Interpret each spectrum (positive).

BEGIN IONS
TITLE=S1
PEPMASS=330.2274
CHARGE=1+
81.0701 145 C6H9+
85.0286 999 C4H5O2+
95.0491 130 C6H7O+
95.0856 175 C7H11+
99.0441 271 C5H7O2+
107.0856 193 C8H11+
108.0443 134 C6H6NO+
109.0648 176 C7H9O+
109.1012 216 C8H13+
123.0804 131 C8H11O+
123.1168 130 C9H15+
125.0597 175 C7H9O2+
125.0960 138 C8H13O+
127.0755 379 C7H11O2+
127.1116 126 C8H15O+
133.1011 184 C10H13+
137.0598 349 C8H9O2+
149.0599 170 C9H9O2+
151.0392 429 C8H7O3+
151.0755 439 C9H11O2+
151.1117 165 C10H15O+
155.1066 203 C9H15O2+
156.0115 747
163.1116 140 C11H15O+
167.1067 147 C10H15O2+
191.1065 123
209.1172 725
249.1472 152 C15H21O3+ (C2H11NO2 lost)
253.0864 164
267.1589 217 C15H23O4+ (C2H9NO lost)
277.1445 136
283.1650 183
285.0204 318
295.1555 136
311.1977 138
330.2281 761 C17H32NO5+ precursor
END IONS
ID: acylcarnitine; CAR 10:1;O; C17H31NO5; [M+H]+. tR 2.1 min.

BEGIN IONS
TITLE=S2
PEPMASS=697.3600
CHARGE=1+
66.0516 23
87.0442 175 C4H7O2+
89.0599 837 C4H9O2+
90.0631 49
99.0439 32
123.0432 25
125.0042 26
133.0861 448 C6H13O3+
140.0682 186
177.1116 66 C8H17O4+
181.0496 62 C9H9O4+
215.8393 26
253.1938 32
311.2914 25
352.6685 30
353.1940 33
369.2230 44
664.9885 33
697.3627 999 C30H58NaO16+ precursor
END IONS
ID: Likely formula C30H58O16 ([M+Na]+, ion C30H58NaO16+). This ion alone may not settle the call. tR 2.2 min.

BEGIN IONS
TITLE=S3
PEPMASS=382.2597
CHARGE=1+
71.0496 8
79.0542 8
81.0701 13
85.0647 7
89.0599 10
93.0700 11
95.0493 10
95.0858 11
99.0442 22 C5H7O2+
105.0699 8
107.0856 12
109.0650 11
109.1013 14 C8H13+
111.0802 8
119.0858 8
123.0419 18
123.0805 13
125.0964 14 C8H13O+
127.1116 15 C8H15O+
135.0807 8
149.0599 19 C9H9O2+
149.0960 7
153.0909 7
165.0905 7
183.1010 8
215.1281 48 C11H19O4+
262.2164 18 C17H28NO+
267.1205 14
290.2111 337 C18H28NO2+ (C3H8O3 lost)
291.2150 67
308.2213 57 C18H30NO3+ (C3H6O2 lost)
309.2246 11
364.2500 23 C21H34NO4+ (H2O lost)
365.1941 9
365.2452 9
382.2594 999 C21H36NO5+ precursor
END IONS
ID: Ion formula probably C21H36NO5+. tR 2.6 min.

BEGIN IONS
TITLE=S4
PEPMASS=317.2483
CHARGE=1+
71.0495 66 C4H7O+
81.0701 185 C6H9+
85.0650 212 C5H9O+
93.0701 49 C7H9+
95.0856 71 C7H11+
99.0442 174 C5H7O2+
105.0336 67 C7H5O+
105.0700 39
107.0855 53 C8H11+
109.1013 59 C8H13+
119.0856 43 C9H11+
121.1012 40 C9H13+
131.0856 59 C10H11+
133.1012 53 C10H13+
135.1169 62 C10H15+
145.1014 38
147.1170 51 C11H15+
149.0599 999 C9H9O2+
149.1329 37
150.0632 172
159.1171 90 C12H15+
161.1326 76 C12H17+
171.1167 50 C13H15+
173.1322 43 C13H17+
175.1481 41 C13H19+
185.1324 48 C14H17+
189.1275 64 C13H17O+
199.1484 65 C15H19+
211.1488 38
225.1643 52
251.1642 42
281.2262 349 C21H29+ (2 H2O lost)
282.2296 89
299.2365 290 C21H31O+ (H2O lost)
300.2399 66
317.2475 57 C21H33O2+ precursor
END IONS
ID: Likely formula C21H32O2 ([M+H]+, ion C21H33O2+). tR 2.6 min.
Ranked candidates for C21H32O2 [M+H]+: 5beta-pregnan-3,20-dione, CC(=O)C1CCC2C3CCC4CC(=O)CCC4(C)C3CCC12C (0.29) | none of these (0.71)

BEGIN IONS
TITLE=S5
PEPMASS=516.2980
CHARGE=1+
81.0701 97 C6H9+
85.0650 59 C5H9O+
89.0599 95
93.0700 61 C7H9+
95.0856 78 C7H11+
105.0704 61 C8H9+
107.0857 87 C8H11+
109.0650 66
109.1014 89 C8H13+
119.0855 52 C9H11+
121.1016 76 C9H13+
125.0961 86
126.0220 999 C2H8NO3S+
133.0863 75
133.1010 81 C10H13+
135.1169 57 C10H15+
140.0685 55
145.1013 51 C11H13+
147.1172 83 C11H15+
149.0961 52
157.1015 84 C12H13+
159.1168 140 C12H15+
161.1325 114 C12H17+
173.1325 69 C13H17+
175.1121 54 C12H15O+
208.0641 82 C7H14NO4S+
213.1640 60 C16H21+
215.1268 77
216.1311 76
319.2418 76 C24H31+
337.2523 154 C24H33O+
355.2637 137 C24H35O2+
462.2663 140
464.2807 94
480.2779 176
481.2832 51
END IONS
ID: Level 3: C26H45NO7S | [M+H]+ | taurohyocholic acid or isomer | CC(CCC(=O)NCCS(=O)(=O)O)C1CCC2C3C(O)C(O)C4CC(O)CCC4(C)C3CCC12C. Belongs to Lipids and lipid-like molecules > Steroids and steroid derivatives. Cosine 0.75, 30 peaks. tR 2.7 min.

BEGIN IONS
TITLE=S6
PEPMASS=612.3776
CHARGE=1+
81.0701 23
84.0446 163 C4H6NO+
85.0648 11
89.0598 39
95.0493 11
95.0857 20
96.0444 24
98.0601 38
107.0492 11
107.0854 21
109.0281 10
121.1014 10
125.0961 12
126.0220 32
126.0550 671 C6H8NO2+
127.0391 13
127.0585 35
133.0858 13
138.0550 714 C7H8NO2+
139.0584 43
144.0655 141 C6H10NO3+
145.1012 20
147.1173 10
161.1328 11
167.0703 11
168.0656 293 C8H10NO3+
169.0688 13
181.0492 11
186.0761 275 C8H12NO4+
187.0791 13
199.1482 12
204.0868 999 C8H14NO5+
205.0903 86
222.0979 10
355.2631 38
462.2677 13
END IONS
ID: Likely formula C32H53NO10 ([M+H]+, ion C32H54NO10+). Class: Steroids and steroid derivatives. tR 2.8 min.
Ranked candidates for C32H53NO10 [M+H]+: CC(=O)NC1C(OC2CCC3(C)C(C2)C(O)C(O)C2C4CCC(C(C)CCC(=O)O)C4(C)CCC23)OC(CO)C(O)C1O (0.17) | CC(=O)NC1C(OC2CCC3(C)C(C2)CC(O)C2C3CC(O)C3(C)C(C(C)CCC(=O)O)CCC23)OC(CO)C(O)C1O (0.11) | CC(=O)NC1C(OC2C(O)C3C4CCC(C(C)CCC(=O)O)C4(C)CCC3C3(C)CCC(O)CC23)OC(CO)C(O)C1O (in silico) (0.06) | none of these (0.66)

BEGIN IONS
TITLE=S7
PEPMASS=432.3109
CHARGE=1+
76.0396 573 C2H6NO2+
81.0701 311 C6H9+
93.0700 158 C7H9+
95.0856 207 C7H11+
105.0336 302 C7H5O+
105.0699 128 C8H9+
107.0855 308 C8H11+
109.1012 175 C8H13+
117.0698 150 C9H9+
119.0855 141 C9H11+
121.1012 204 C9H13+
123.0805 104 C8H11O+
125.0961 177 C8H13O+
131.0855 113 C10H11+
133.1012 199 C10H13+
135.1168 237 C10H15+
145.1011 138 C11H13+
147.1167 170 C11H15+
149.1326 135 C11H17+
157.1013 105 C12H13+
158.0813 173 C7H12NO3+
159.1169 164 C12H15+
161.1325 174 C12H17+
163.0754 489 C10H11O2+
175.1119 144 C12H15O+
201.1638 128 C15H21+
209.1172 209 C12H17O3+
211.1484 110 C16H19+
213.1635 113 C16H21+
215.1796 219 C16H23+
229.1597 117 C16H21O+
321.2575 399 C24H33+
339.2685 465 C24H35O+ (C2H7NO3 lost)
340.2722 124
414.3003 999 C26H40NO3+ (H2O lost)
415.3041 326
END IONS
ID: Composition C26H42NO4+; not identified further. Class: Steroids and steroid derivatives. tR 3.0 min.

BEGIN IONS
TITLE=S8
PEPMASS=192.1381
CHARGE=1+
59.0497 19
67.0545 14
69.0703 18
71.0494 12
72.0448 26 C3H6NO+
79.0545 22
81.0701 23
87.0442 19
91.0543 38 C7H7+
93.0700 56
95.0492 13
95.0855 23
100.0757 65 C5H10NO+ (C7H8 lost)
105.0699 42
107.0856 40
109.0649 34 C7H9O+ (C5H9N lost)
109.1014 22
119.0492 999 C8H7O+ (C4H11N lost)
119.0857 35
120.0526 82
121.1012 14
123.0804 13
128.0192 18
131.0858 29
133.0652 27
133.1012 125
135.0806 42
135.1169 85
147.0806 14
147.1169 43
157.1013 14
163.1118 12
173.1326 20
175.1119 24
175.1481 46
192.1383 915 C12H18NO+ precursor
END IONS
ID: Level 3: C12H17NO | [M+H]+ | DEET or isomer | CCN(CC)C(=O)c1cccc(C)c1. Compound class: Benzene and substituted derivatives. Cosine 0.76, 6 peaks. tR 3.1 min.

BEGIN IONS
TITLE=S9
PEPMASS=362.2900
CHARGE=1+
55.0547 200 C4H7+
57.0704 238 C4H9+
67.0546 482 C5H7+
69.0703 269 C5H9+
71.0495 999 C4H7O+
71.0858 264 C5H11+
79.0545 237 C6H7+
81.0701 714 C6H9+
83.0857 266 C6H11+
93.0700 436 C7H9+
95.0855 513 C7H11+
97.1012 381 C7H13+
99.0805 358 C6H11O+
107.0855 427 C8H11+
109.1012 568 C8H13+
119.0855 212 C9H11+
121.1013 244 C9H13+
123.0804 200 C8H11O+
123.1169 300 C9H15+
125.0961 658 C8H13O+
133.1012 289 C10H13+
135.0804 195 C9H11O+
135.1167 290 C10H15+
149.0598 484 C9H9O2+
149.1325 212 C11H17+
151.1118 280 C10H15O+
155.1067 435 C9H15O2+
155.1431 594 C10H19O+
159.1164 210 C12H15+
173.1175 779 C9H17O3+
187.0235 266
189.1121 340 C9H17O4+
195.1376 209 C12H19O2+
227.1638 501
277.2155 229 C18H29O2+ (CH11NO3 lost)
291.1950 436
END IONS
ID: Likely formula C19H36O5 ([M+NH4]+, ion C19H40NO5+). Class: Fatty Acyls. tR 3.3 min.

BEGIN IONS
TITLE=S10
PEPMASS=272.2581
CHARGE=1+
55.0548 69 C4H7+
56.0500 96 C3H6N+
57.0704 76 C4H9+
67.0546 80 C5H7+
69.0702 104 C5H9+
71.0495 40 C4H7O+
71.0859 44 C5H11+
79.0544 40 C6H7+
81.0701 131 C6H9+
82.0653 28 C5H8N+
83.0493 28 C5H7O+
83.0857 91 C6H11+
85.1013 32 C6H13+
93.0700 82 C7H9+
95.0856 126 C7H11+
97.0648 28 C6H9O+
97.1012 65 C7H13+
99.0805 34
105.0338 33
107.0856 57 C8H11+
109.1012 80 C8H13+
121.1011 50 C9H13+
123.1167 28 C9H15+
127.1117 70
133.1011 39
135.1169 31 C10H15+
149.0599 133
151.1118 71
155.1066 42
217.1954 27
224.2374 174 C15H30N+ (CH4O2 lost)
225.2409 36
236.2373 99 C16H30N+ (2 H2O lost)
237.1849 107
254.2477 999 C16H32NO+ (H2O lost)
255.2511 218
END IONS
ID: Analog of SPB 17:1;O2; mass difference -14.0157, -CH2. Formula C16H33NO2, [M+H]+. The formula is firmer than the structure. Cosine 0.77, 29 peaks. tR 3.5 min.

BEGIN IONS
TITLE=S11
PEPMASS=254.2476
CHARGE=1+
55.0548 230 C4H7+
57.0704 262 C4H9+
67.0546 255 C5H7+
69.0702 318 C5H9+
71.0859 261 C5H11+
79.0545 145 C6H7+
81.0701 422 C6H9+
83.0857 308 C6H11+
85.0649 115 C5H9O+
87.0442 206
93.0699 283 C7H9+
95.0856 477 C7H11+
97.0649 115 C6H9O+
97.1013 182 C7H13+
99.0805 225 C6H11O+
107.0855 331 C8H11+
109.1012 399 C8H13+
119.0854 184 C9H11+
121.1012 314 C9H13+
123.0806 193 C8H11O+
123.1166 136 C9H15+
125.0961 190 C8H13O+
127.1118 152 C8H15O+
133.1010 169 C10H13+
135.1169 148 C10H15+
137.0962 124 C9H13O+
149.0124 156
151.1119 149
152.0593 113
155.1067 115
195.1380 137
208.1694 135
224.2372 145 C15H30N+ (CH2O lost)
236.2373 122 C16H30N+ (H2O lost)
237.1849 161
254.2477 999 C16H32NO+ precursor
END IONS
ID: Composition C16H32NO+; not identified further. tR 3.5 min.

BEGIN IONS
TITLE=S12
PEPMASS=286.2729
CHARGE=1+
55.0547 54 C4H7+
56.0500 99 C3H6N+
57.0704 67 C4H9+
67.0546 73 C5H7+
69.0702 93 C5H9+
71.0858 80 C5H11+
79.0544 41 C6H7+
81.0700 100 C6H9+
82.0653 23
83.0493 19
83.0857 87 C6H11+
85.1012 30
91.0543 20
93.0699 66 C7H9+
95.0855 111 C7H11+
97.0649 19
97.1012 63 C7H13+
99.0804 47 C6H11O+
107.0855 42 C8H11+
109.1012 56 C8H13+
111.1168 25
113.0960 30
121.1011 48 C9H13+
123.1168 26
135.1168 33
141.0909 59 C8H13O2+
149.0600 24
169.1222 118
170.1258 22
221.1903 19
238.2528 146 C16H32N+ (CH4O2 lost)
239.2563 29
250.2526 96 C17H32N+ (2 H2O lost)
251.2576 21
268.2632 999 C17H34NO+ (H2O lost)
269.2665 221
END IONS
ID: Likely formula C17H35NO2 ([M+H]+, ion C17H36NO2+). tR 3.6 min.

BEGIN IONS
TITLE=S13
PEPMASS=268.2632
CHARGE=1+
55.0548 109 C4H7+
56.0500 97 C3H6N+
57.0704 205 C4H9+
67.0546 231 C5H7+
69.0702 253 C5H9+
71.0858 240 C5H11+
73.0287 93
79.0544 95 C6H7+
81.0701 295 C6H9+
83.0858 189 C6H11+
85.1012 78 C6H13+
93.0700 225 C7H9+
95.0855 309 C7H11+
97.0647 96 C6H9O+
97.1012 129 C7H13+
99.0805 147 C6H11O+
107.0855 225 C8H11+
109.1011 215 C8H13+
113.0960 87 C7H13O+
119.0855 88 C9H11+
121.1011 202 C9H13+
123.1165 99 C9H15+
125.0961 94 C8H13O+
133.1015 90 C10H13+
135.0805 96
135.1168 112 C10H15+
137.0960 94 C9H13O+
141.0910 163
151.1119 87
153.0911 98
165.1277 77
238.2529 137 C16H32N+ (CH2O lost)
249.1851 86
250.2528 84 C17H32N+ (H2O lost)
251.2011 164
268.2632 999 C17H34NO+ precursor
END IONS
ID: Composition C17H34NO+; not identified further. tR 3.6 min.

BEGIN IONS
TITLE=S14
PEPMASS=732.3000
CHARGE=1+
60.0449 314
69.0702 22
81.0701 24
83.0857 19
86.0965 19
89.0598 53 C4H9O2+
95.0854 21
97.1012 22
107.0854 16
109.1013 24
117.0335 32
119.0856 21
125.0962 20
133.0646 20
133.0860 33
137.0597 186 C8H9O2+
145.0284 322 C9H5O2+
146.0316 24
149.0598 19
151.0750 33
163.0756 31
177.0547 999 C10H9O3+
178.0580 94
184.0732 139
189.0909 36
203.1067 46 C13H15O2+
227.1278 30
247.0603 25
282.2785 71
295.1336 17
300.2892 103
318.3001 505
319.3039 95
327.1586 30
437.1921 27
447.3450 18
END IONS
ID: Composition C40H46NO12+; not identified further. Class: Dibenzylbutane lignans. tR 3.7 min.

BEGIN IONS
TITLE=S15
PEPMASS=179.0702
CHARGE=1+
56.9652 37
58.0656 74
67.0546 11
73.0287 30
81.0700 19 C6H9+ (C4H2O3 lost)
91.0542 53 C7H7+ (C3H4O3 lost)
93.0698 12 C7H9+ (C3H2O3 lost)
95.0856 17 C7H11+ (C3O3 lost)
97.9913 18
107.0491 30 C7H7O+ (C3H4O2 lost)
116.0020 10
119.0491 171 C8H7O+ (C2H4O2 lost)
119.0855 11
120.0525 22
121.0284 999 C7H5O2+ (C3H6O lost)
121.0638 11
122.0317 80
133.1010 12
161.1327 11
179.0703 390 C10H11O3+ precursor
END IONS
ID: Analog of 4-Hydroxycoumarin (O=c1cc(O)c2ccccc2o1); mass difference +16.0313, +CH4. So [M+H]+ of C10H10O3. The link is tentative. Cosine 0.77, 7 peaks. tR 3.7 min.

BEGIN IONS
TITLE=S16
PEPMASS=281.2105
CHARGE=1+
55.0547 82 C4H7+
57.0704 143 C4H9+
67.0546 201 C5H7+
69.0702 92 C5H9+
71.0858 370 C5H11+
79.0544 99 C6H7+
81.0336 60
81.0700 190 C6H9+
83.0857 102 C6H11+
91.0543 62 C7H7+
93.0699 156 C7H9+
95.0491 118
95.0855 180 C7H11+
97.1012 96 C7H13+
99.0804 244 C6H11O+
105.0699 59 C8H9+
107.0855 98 C8H11+
109.1011 188 C8H13+
119.0854 78 C9H11+
121.1012 85 C9H13+
123.1167 36 C9H15+
125.0962 57
127.1116 56
133.1010 63 C10H13+
135.1168 66 C10H15+
137.0960 151 C9H13O+
147.1167 70 C11H15+
149.0960 61 C10H13O+
151.1117 405 C10H15O+
152.1152 61
161.1326 40 C12H17+
165.1274 76 C11H17O+
217.1591 49
263.2002 612 C17H27O2+ (H2O lost)
264.2034 134
281.2105 999 C17H29O3+ precursor
END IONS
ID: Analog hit: FA 18:1;O2 | [M+H-H2O]+ | delta -16.0313 | -CH4. That gives C17H29O3+. The link is tentative. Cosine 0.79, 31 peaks. tR 3.7 min.

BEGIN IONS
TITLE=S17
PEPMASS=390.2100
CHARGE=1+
55.0548 40
57.0704 148 C4H9+
59.0496 229 C3H7O+
67.0547 62 C5H7+
69.0701 52 C5H9+
71.0858 225 C5H11+
81.0700 112 C6H9+
83.0857 54 C6H11+
91.0543 119 C7H7+
93.0700 256 C7H9+
94.0735 40
95.0492 45 C6H7O+
95.0856 94 C7H11+
97.1013 59 C7H13+
99.0804 47 C6H11O+
105.0336 162 C7H5O+
107.0853 67 C8H11+
109.1012 89 C8H13+
111.0805 52 C7H11O+
121.1010 54 C9H13+
125.0597 82 C7H9O2+
132.0655 57
135.0441 193 C8H7O2+
137.0597 326 C8H9O2+
149.0234 999 C8H5O3+
149.0597 207 C9H9O2+
155.0702 288 C8H11O3+
163.0755 106 C10H11O2+
167.0339 112 C8H7O4+
173.0810 127 C8H13O4+
179.0703 77 C10H11O3+
197.0808 242 C10H13O4+
207.0653 139 C11H11O4+
215.0916 259 C10H15O5+
225.0756 46
257.1013 54 C12H17O6+
END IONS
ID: Likely formula C18H28O8 ([M+NH4]+, ion C18H32NO8+). tR 3.8 min.

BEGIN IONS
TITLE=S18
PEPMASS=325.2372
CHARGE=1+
55.0548 184 C4H7+
57.0341 134
57.0704 272 C4H9+
67.0546 548 C5H7+
69.0703 373 C5H9+
71.0859 341 C5H11+
79.0544 184 C6H7+
81.0701 999 C6H9+
83.0857 395 C6H11+
93.0700 413 C7H9+
95.0856 893 C7H11+
97.0649 151
97.1013 240 C7H13+
99.0806 196
105.0698 139 C8H9+
107.0856 305 C8H11+
109.1012 512 C8H13+
119.0340 132
119.0855 199 C9H11+
121.1013 387 C9H13+
123.0804 404 C8H11O+
123.1168 227 C9H15+
125.0961 338
131.0854 132 C10H11+
133.1012 184 C10H13+
135.1167 280 C10H15+
141.0912 156 C8H13O2+
149.1325 136 C11H17+
151.0752 198 C9H11O2+
151.1119 165
167.1431 349
209.1175 132 C12H17O3+
279.2313 280 C18H31O2+ (CH2O2 lost)
291.1955 153
307.2260 314 C19H31O3+ (H2O lost)
325.2408 193 C19H33O4+ precursor
END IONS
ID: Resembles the [M+H-2H2O]+ spectrum of 8-hydroxy-8-(3-octyloxiran-2-yl)octanoic acid (CCCCCCCCC1OC1C(O)CCCCCCC(=O)O, m/z 279.2319); the precursor differs by +CH2O2. Ion formula C19H33O4+. Treat the relationship as a lead only. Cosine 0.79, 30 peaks. tR 4.0 min.

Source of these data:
Source: Homo sapiens
MS platform: Q Exactive
Method: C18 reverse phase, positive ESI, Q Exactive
Time: day 5
Material: feces
Extract: ethanol-water (9:1)
Tags: SEED, untargeted metabolomics, fecal
